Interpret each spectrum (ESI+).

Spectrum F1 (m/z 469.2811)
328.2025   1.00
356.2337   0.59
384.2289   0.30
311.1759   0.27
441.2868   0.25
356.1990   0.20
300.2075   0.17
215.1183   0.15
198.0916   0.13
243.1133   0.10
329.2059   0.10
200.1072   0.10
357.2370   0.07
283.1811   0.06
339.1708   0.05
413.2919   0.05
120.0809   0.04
Ion C26H37N4O4+, likely [M+H]+ of C26H36N4O4; structure open. Likely class: Carboxylic acids and derivatives. RT = 301 s.
Peak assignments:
198.0916 = C13H12NO+
200.1072 = C13H14NO+
215.1183 = C13H15N2O+
243.1133 = C14H15N2O2+
283.1811 = C18H23N2O+
300.2075 = C18H26N3O+
311.1759 = C19H23N2O2+
328.2025 = C19H26N3O2+
339.1708 = C20H23N2O3+
356.2337 = C21H30N3O2+
384.2289 = C22H30N3O3+
413.2919 = C24H37N4O2+
441.2868 = C25H37N4O3+

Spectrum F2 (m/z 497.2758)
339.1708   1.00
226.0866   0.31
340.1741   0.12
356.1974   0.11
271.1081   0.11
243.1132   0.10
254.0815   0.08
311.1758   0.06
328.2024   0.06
Composition C27H37N4O5+; not identified further. RT = 299 s.
Peak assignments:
226.0866 = C14H12NO2+
243.1132 = C14H15N2O2+
254.0815 = C15H12NO3+
271.1081 = C15H15N2O3+
311.1758 = C19H23N2O2+
328.2024 = C19H26N3O2+
339.1708 = C20H23N2O3+
356.1974 = C20H26N3O3+

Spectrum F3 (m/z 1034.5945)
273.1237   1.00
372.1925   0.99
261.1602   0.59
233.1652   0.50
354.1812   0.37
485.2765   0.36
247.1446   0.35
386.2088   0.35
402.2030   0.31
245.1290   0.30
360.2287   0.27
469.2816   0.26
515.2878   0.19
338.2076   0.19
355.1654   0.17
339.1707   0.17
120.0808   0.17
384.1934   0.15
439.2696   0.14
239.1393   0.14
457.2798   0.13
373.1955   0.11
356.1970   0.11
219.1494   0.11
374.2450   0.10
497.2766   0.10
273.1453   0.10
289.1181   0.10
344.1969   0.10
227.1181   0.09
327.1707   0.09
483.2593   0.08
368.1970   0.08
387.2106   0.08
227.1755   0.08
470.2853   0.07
No confident match or formula. RT = 299 s

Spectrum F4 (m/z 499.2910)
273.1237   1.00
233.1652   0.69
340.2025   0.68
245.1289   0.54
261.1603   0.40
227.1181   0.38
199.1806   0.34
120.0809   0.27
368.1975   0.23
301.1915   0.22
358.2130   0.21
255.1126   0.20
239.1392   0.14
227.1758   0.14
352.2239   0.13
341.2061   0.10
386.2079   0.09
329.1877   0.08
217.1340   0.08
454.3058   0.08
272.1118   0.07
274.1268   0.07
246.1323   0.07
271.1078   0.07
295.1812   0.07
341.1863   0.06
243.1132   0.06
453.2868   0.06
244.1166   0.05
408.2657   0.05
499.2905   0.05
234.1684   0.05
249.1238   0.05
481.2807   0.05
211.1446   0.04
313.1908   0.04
Ion C27H39N4O5+, likely [M+H]+ of C27H38N4O5; structure open. Likely class: Carboxylic acids and derivatives. RT = 317 s.
Peak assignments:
199.1806 = C11H23N2O+
211.1446 = C11H19N2O2+
217.1340 = C13H17N2O+
227.1181 = C14H15N2O+
227.1758 = C12H23N2O2+
233.1652 = C14H21N2O+
239.1392 = C12H19N2O3+
243.1132 = C14H15N2O2+
245.1289 = C14H17N2O2+
249.1238 = C13H17N2O3+
255.1126 = C15H15N2O2+
261.1603 = C15H21N2O2+
271.1078 = C15H15N2O3+
273.1237 = C15H17N2O3+
295.1812 = C19H23N2O+
301.1915 = C18H25N2O2+
313.1908 = C19H25N2O2+
329.1877 = C19H25N2O3+
340.2025 = C20H26N3O2+
341.1863 = C20H25N2O3+
352.2239 = C18H30N3O4+
358.2130 = C20H28N3O3+
368.1975 = C21H26N3O3+
386.2079 = C21H28N3O4+
408.2657 = C25H34N3O2+
453.2868 = C26H37N4O3+
481.2807 = C27H37N4O4+
499.2905 = C27H39N4O5+ (precursor)

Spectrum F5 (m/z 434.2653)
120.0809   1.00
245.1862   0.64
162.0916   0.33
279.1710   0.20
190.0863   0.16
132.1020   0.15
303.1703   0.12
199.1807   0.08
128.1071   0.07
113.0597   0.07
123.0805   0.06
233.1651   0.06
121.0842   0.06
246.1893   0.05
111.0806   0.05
Ion C23H36N3O5+, likely [M+H]+ of C23H35N3O5; structure open. RT = 286 s.
Peak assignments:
111.0806 = C7H11O+
113.0597 = C6H9O2+
123.0805 = C8H11O+
128.1071 = C7H14NO+
132.1020 = C6H14NO2+
162.0916 = C10H12NO+
190.0863 = C11H12NO2+
199.1807 = C11H23N2O+
233.1651 = C14H21N2O+
245.1862 = C12H25N2O3+
279.1710 = C15H23N2O3+
303.1703 = C17H23N2O3+

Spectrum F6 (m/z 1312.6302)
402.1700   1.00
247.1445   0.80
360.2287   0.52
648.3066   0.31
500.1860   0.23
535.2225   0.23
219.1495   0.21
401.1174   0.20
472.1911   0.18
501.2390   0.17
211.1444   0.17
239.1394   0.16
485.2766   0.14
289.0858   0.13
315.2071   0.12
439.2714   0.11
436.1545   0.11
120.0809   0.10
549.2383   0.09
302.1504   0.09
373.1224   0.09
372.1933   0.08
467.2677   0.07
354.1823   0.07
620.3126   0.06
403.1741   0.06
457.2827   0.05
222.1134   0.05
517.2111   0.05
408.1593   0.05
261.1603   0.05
Ion C62H94N11O16S2+, likely [2M+NH4]+ of C31H45N5O8S; structure open. This ion alone may not settle the call. RT = 286 s.
Peak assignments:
219.1495 = C13H19N2O+

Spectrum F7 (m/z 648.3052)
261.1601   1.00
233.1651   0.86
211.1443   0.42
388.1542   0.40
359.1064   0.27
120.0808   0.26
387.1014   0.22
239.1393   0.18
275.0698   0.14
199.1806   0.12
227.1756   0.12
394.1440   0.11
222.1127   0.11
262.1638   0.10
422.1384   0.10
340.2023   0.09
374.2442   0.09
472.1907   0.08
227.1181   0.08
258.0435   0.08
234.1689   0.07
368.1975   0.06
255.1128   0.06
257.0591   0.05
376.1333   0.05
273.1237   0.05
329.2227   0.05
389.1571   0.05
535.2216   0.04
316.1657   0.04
Ion C31H46N5O8S+, likely [M+H]+ of C31H45N5O8S; structure open. RT = 309 s.
Peak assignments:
199.1806 = C11H23N2O+
211.1443 = C11H19N2O2+
222.1127 = C12H16NO3+
227.1756 = C12H23N2O2+
233.1651 = C14H21N2O+
239.1393 = C12H19N2O3+
261.1601 = C15H21N2O2+
329.2227 = C20H29N2O2+
359.1064 = C18H19N2O4S+
374.2442 = C21H32N3O3+
376.1333 = C18H22N3O4S+
387.1014 = C19H19N2O5S+
388.1542 = C16H26N3O6S+
394.1440 = C18H24N3O5S+
422.1384 = C19H24N3O6S+
472.1907 = C24H30N3O5S+
535.2216 = C25H35N4O7S+

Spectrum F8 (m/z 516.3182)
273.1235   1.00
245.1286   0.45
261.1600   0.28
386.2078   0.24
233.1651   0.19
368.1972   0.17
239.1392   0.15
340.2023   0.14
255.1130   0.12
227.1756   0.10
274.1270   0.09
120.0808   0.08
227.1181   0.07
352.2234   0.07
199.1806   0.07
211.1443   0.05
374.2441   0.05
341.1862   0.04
Ion C27H42N5O5+, likely [M+NH4]+ of C27H38N4O5; structure open. RT = 325 s.
Peak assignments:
199.1806 = C11H23N2O+
211.1443 = C11H19N2O2+
227.1181 = C14H15N2O+
227.1756 = C12H23N2O2+
233.1651 = C14H21N2O+
239.1392 = C12H19N2O3+
245.1286 = C14H17N2O2+
255.1130 = C15H15N2O2+
261.1600 = C15H21N2O2+
273.1235 = C15H17N2O3+
340.2023 = C20H26N3O2+
341.1862 = C20H25N2O3+
352.2234 = C18H30N3O4+
368.1972 = C21H26N3O3+
374.2441 = C21H32N3O3+
386.2078 = C21H28N3O4+

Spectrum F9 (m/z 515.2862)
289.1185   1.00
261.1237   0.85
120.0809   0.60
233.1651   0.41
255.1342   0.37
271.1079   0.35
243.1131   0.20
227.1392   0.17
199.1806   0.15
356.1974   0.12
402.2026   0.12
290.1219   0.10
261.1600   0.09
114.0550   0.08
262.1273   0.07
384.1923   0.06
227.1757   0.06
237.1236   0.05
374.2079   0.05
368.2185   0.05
Ion C27H39N4O6+, likely [M+H]+ of C27H38N4O6; structure open. RT = 309 s.
Peak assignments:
114.0550 = C5H8NO2+
199.1806 = C11H23N2O+
227.1392 = C11H19N2O3+
227.1757 = C12H23N2O2+
233.1651 = C14H21N2O+
237.1236 = C12H17N2O3+
243.1131 = C14H15N2O2+
255.1342 = C12H19N2O4+
261.1237 = C14H17N2O3+
261.1600 = C15H21N2O2+
271.1079 = C15H15N2O3+
289.1185 = C15H17N2O4+
356.1974 = C20H26N3O3+
368.2185 = C18H30N3O5+
374.2079 = C20H28N3O4+
384.1923 = C21H26N3O4+
402.2026 = C21H28N3O5+

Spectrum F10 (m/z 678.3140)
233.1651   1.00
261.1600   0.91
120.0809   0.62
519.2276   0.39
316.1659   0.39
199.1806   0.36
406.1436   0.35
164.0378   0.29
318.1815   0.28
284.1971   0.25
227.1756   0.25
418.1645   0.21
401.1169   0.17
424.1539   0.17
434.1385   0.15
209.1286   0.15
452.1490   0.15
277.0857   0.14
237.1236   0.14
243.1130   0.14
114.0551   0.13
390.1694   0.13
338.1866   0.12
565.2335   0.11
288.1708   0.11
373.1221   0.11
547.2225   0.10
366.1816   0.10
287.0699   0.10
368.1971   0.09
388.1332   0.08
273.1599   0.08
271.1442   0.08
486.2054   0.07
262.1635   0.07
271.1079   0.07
Ion C32H48N5O9S+, likely [M+H]+ of C32H47N5O9S; structure open. Likely class: Carboxylic acids and derivatives. RT = 293 s.
Peak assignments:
114.0551 = C5H8NO2+
164.0378 = C5H10NO3S+
199.1806 = C11H23N2O+
209.1286 = C11H17N2O2+
227.1756 = C12H23N2O2+
233.1651 = C14H21N2O+
237.1236 = C12H17N2O3+
261.1600 = C15H21N2O2+
273.1599 = C16H21N2O2+
284.1971 = C14H26N3O3+
288.1708 = C16H22N3O2+
318.1815 = C17H24N3O3+
373.1221 = C19H21N2O4S+
401.1169 = C20H21N2O5S+
406.1436 = C19H24N3O5S+
418.1645 = C17H28N3O7S+
424.1539 = C19H26N3O6S+
434.1385 = C20H24N3O6S+
452.1490 = C20H26N3O7S+
486.2054 = C25H32N3O5S+
519.2276 = C25H35N4O6S+
547.2225 = C26H35N4O7S+
565.2335 = C26H37N4O8S+

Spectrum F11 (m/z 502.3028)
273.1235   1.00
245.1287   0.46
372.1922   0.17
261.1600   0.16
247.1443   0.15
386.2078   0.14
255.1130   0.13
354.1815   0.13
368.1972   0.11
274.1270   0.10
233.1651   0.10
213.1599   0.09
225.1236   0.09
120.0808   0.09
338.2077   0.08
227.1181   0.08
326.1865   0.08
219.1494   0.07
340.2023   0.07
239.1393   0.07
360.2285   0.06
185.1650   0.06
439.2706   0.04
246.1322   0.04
Ion C26H40N5O5+, likely [M+NH4]+ of C26H36N4O5; structure open. RT = 300 s.
Peak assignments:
185.1650 = C10H21N2O+
213.1599 = C11H21N2O2+
219.1494 = C13H19N2O+
225.1236 = C11H17N2O3+
227.1181 = C14H15N2O+
233.1651 = C14H21N2O+
239.1393 = C12H19N2O3+
245.1287 = C14H17N2O2+
247.1443 = C14H19N2O2+
255.1130 = C15H15N2O2+
261.1600 = C15H21N2O2+
273.1235 = C15H17N2O3+
326.1865 = C19H24N3O2+
338.2077 = C17H28N3O4+
340.2023 = C20H26N3O2+
354.1815 = C20H24N3O3+
360.2285 = C20H30N3O3+
368.1972 = C21H26N3O3+
372.1922 = C20H26N3O4+
386.2078 = C21H28N3O4+
439.2706 = C25H35N4O3+

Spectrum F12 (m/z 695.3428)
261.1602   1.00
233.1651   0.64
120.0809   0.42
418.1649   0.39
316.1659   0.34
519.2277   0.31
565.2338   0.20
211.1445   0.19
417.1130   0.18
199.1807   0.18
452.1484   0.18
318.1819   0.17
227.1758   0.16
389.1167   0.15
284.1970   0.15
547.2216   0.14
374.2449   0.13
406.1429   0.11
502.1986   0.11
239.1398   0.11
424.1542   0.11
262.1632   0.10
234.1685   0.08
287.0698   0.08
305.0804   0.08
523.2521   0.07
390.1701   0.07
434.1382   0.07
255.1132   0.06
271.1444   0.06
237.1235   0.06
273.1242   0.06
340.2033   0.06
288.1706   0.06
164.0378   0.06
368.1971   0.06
Ion C32H51N6O9S+, likely [M+NH4]+ of C32H47N5O9S; structure open. RT = 306 s.
Peak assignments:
164.0378 = C5H10NO3S+
199.1807 = C11H23N2O+
211.1445 = C11H19N2O2+
227.1758 = C12H23N2O2+
233.1651 = C14H21N2O+
237.1235 = C12H17N2O3+
239.1398 = C12H19N2O3+
261.1602 = C15H21N2O2+
284.1970 = C14H26N3O3+
288.1706 = C16H22N3O2+
318.1819 = C17H24N3O3+
374.2449 = C21H32N3O3+
389.1167 = C19H21N2O5S+
390.1701 = C16H28N3O6S+
406.1429 = C19H24N3O5S+
417.1130 = C20H21N2O6S+
418.1649 = C17H28N3O7S+
424.1542 = C19H26N3O6S+
434.1382 = C20H24N3O6S+
452.1484 = C20H26N3O7S+
519.2277 = C25H35N4O6S+
547.2216 = C26H35N4O7S+

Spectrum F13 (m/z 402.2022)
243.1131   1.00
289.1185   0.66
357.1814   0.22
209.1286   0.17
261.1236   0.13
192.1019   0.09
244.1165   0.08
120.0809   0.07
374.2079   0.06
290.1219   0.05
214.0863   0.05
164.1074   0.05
Composition C21H28N3O5+; not identified further. Likely class: Carboxylic acids and derivatives. RT = 292 s.
Peak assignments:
164.1074 = C10H14NO+
192.1019 = C11H14NO2+
209.1286 = C11H17N2O2+
214.0863 = C13H12NO2+
243.1131 = C14H15N2O2+
261.1236 = C14H17N2O3+
289.1185 = C15H17N2O4+
357.1814 = C20H25N2O4+
374.2079 = C20H28N3O4+

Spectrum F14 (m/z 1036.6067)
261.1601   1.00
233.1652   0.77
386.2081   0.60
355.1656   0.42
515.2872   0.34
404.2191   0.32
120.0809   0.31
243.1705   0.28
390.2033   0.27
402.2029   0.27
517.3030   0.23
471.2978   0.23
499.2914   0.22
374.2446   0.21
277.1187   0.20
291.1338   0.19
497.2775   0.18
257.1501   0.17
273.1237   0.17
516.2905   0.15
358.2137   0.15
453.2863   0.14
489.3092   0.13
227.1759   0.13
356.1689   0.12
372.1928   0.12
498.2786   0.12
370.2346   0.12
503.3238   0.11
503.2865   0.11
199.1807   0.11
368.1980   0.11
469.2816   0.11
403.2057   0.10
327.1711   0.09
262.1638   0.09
No annotation. RT = 320 s

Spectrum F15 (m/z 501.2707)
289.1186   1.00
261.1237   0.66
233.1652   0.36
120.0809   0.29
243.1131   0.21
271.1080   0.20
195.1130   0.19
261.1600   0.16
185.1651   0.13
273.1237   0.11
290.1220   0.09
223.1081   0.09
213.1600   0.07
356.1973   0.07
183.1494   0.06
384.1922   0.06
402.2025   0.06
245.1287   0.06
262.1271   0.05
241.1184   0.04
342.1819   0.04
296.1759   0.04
Ion C26H37N4O6+, likely [M+H]+ of C26H36N4O6; structure open. RT = 314 s.
Peak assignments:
183.1494 = C10H19N2O+
185.1651 = C10H21N2O+
195.1130 = C10H15N2O2+
213.1600 = C11H21N2O2+
223.1081 = C11H15N2O3+
233.1652 = C14H21N2O+
241.1184 = C11H17N2O4+
243.1131 = C14H15N2O2+
245.1287 = C14H17N2O2+
261.1237 = C14H17N2O3+
261.1600 = C15H21N2O2+
271.1080 = C15H15N2O3+
273.1237 = C15H17N2O3+
289.1186 = C15H17N2O4+
296.1759 = C18H22N3O+
342.1819 = C19H24N3O3+
356.1973 = C20H26N3O3+
384.1922 = C21H26N3O4+
402.2025 = C21H28N3O5+

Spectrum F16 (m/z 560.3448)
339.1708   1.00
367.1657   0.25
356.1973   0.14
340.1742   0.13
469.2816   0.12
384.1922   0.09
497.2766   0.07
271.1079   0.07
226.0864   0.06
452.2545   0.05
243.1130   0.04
Composition C29H46N5O6+; not identified further. This ion alone may not settle the call. RT = 295 s.
Peak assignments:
226.0864 = C14H12NO2+
243.1130 = C14H15N2O2+
271.1079 = C15H15N2O3+
339.1708 = C20H23N2O3+
356.1973 = C20H26N3O3+
384.1922 = C21H26N3O4+
452.2545 = C26H34N3O4+
469.2816 = C26H37N4O4+
497.2766 = C27H37N4O5+

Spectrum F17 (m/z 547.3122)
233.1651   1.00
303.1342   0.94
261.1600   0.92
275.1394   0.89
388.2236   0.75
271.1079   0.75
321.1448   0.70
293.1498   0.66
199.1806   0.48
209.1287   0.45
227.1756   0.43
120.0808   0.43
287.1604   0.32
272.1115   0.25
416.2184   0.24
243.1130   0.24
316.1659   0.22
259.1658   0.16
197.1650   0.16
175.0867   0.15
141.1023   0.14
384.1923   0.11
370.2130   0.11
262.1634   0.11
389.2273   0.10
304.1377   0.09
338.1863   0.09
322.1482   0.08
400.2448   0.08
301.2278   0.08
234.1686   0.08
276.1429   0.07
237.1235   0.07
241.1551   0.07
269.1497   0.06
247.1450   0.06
Composition C28H43N4O7+; not identified further. This ion alone may not settle the call. RT = 326 s.
Peak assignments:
141.1023 = C7H13N2O+
175.0867 = C10H11N2O+
197.1650 = C11H21N2O+
199.1806 = C11H23N2O+
209.1287 = C11H17N2O2+
227.1756 = C12H23N2O2+
233.1651 = C14H21N2O+
237.1235 = C12H17N2O3+
241.1551 = C12H21N2O3+
243.1130 = C14H15N2O2+
247.1450 = C14H19N2O2+
259.1658 = C12H23N2O4+
261.1600 = C15H21N2O2+
269.1497 = C13H21N2O4+
271.1079 = C15H15N2O3+
275.1394 = C15H19N2O3+
287.1604 = C13H23N2O5+
293.1498 = C15H21N2O4+
301.2278 = C19H29N2O+
303.1342 = C16H19N2O4+
316.1659 = C17H22N3O3+
321.1448 = C16H21N2O5+
338.1863 = C20H24N3O2+
370.2130 = C21H28N3O3+
384.1923 = C21H26N3O4+
388.2236 = C21H30N3O4+
400.2448 = C19H34N3O6+
416.2184 = C22H30N3O5+

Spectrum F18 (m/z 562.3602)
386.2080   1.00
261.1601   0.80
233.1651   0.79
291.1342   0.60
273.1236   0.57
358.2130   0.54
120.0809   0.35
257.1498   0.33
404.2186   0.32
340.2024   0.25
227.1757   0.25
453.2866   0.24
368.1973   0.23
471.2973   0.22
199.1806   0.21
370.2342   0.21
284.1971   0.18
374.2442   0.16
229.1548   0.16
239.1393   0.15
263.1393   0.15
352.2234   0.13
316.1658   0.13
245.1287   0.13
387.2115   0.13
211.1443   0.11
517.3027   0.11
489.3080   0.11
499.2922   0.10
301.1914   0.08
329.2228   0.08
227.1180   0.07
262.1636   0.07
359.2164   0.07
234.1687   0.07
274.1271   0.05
Composition C29H48N5O6+; not identified further. Likely class: Polypeptides. RT = 321 s.
Peak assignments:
199.1806 = C11H23N2O+
211.1443 = C11H19N2O2+
227.1180 = C14H15N2O+
227.1757 = C12H23N2O2+
229.1548 = C11H21N2O3+
233.1651 = C14H21N2O+
239.1393 = C12H19N2O3+
245.1287 = C14H17N2O2+
257.1498 = C12H21N2O4+
261.1601 = C15H21N2O2+
263.1393 = C14H19N2O3+
273.1236 = C15H17N2O3+
284.1971 = C14H26N3O3+
291.1342 = C15H19N2O4+
301.1914 = C18H25N2O2+
316.1658 = C17H22N3O3+
329.2228 = C20H29N2O2+
340.2024 = C20H26N3O2+
352.2234 = C18H30N3O4+
358.2130 = C20H28N3O3+
368.1973 = C23H28O4+•
370.2342 = C18H32N3O5+
374.2442 = C21H32N3O3+
386.2080 = C21H28N3O4+
404.2186 = C21H30N3O5+
453.2866 = C26H37N4O3+
471.2973 = C26H39N4O4+
489.3080 = C26H41N4O5+
499.2922 = C27H39N4O5+
517.3027 = C27H41N4O6+

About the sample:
Organism: Streptomyces sp.
Acquired on: Q Exactive
Run details: extract: methanol; medium: ISP-2 agar; time: 14 days; material: culture extract; method: C18 reversed phase, positive mode DDA, Q Exactive
Study: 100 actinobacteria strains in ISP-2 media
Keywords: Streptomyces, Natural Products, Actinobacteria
